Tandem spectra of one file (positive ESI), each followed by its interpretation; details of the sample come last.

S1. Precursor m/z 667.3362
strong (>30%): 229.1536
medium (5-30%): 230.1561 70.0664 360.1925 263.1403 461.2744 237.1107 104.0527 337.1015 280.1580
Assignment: Unassigned. It comes off at 357 s.

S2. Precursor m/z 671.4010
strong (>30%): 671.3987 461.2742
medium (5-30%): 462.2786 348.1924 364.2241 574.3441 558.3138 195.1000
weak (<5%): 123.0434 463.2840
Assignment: Unassigned. It comes off at 368 s.

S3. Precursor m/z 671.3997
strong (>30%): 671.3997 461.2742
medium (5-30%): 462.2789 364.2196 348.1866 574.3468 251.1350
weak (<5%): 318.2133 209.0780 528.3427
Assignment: No confident match or formula. It comes off at 369 s.

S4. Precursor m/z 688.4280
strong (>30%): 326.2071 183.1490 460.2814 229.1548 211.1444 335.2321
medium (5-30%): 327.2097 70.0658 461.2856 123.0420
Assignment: No confident match or formula. It comes off at 377 s.

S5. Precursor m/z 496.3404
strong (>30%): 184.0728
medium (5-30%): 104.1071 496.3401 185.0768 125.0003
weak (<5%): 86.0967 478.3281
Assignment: lysophosphatidylcholine; LPC 16:0; C24H50NO7P; [M+H]+. It comes off at 389 s.
Peaks:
  496.3401 = C24H51NO7P+ (precursor)
  478.3281 = C24H49NO6P+ (H2O lost)
  184.0728 = C5H15NO4P+
  125.0003 = C2H6O4P+
  104.1071 = C5H14NO+
  86.0967 = C5H12N+

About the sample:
Source: Homo sapiens
Mass spectrometer: maXis
Preparation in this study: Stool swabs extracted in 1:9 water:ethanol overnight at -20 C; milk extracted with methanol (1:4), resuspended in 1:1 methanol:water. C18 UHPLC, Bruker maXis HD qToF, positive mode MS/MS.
Material: milk feed
Clinical group: preterm infant
Method: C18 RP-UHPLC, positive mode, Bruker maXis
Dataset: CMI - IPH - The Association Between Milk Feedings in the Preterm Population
Tags: human, preterm infant, breastmilk, fecal, IPH
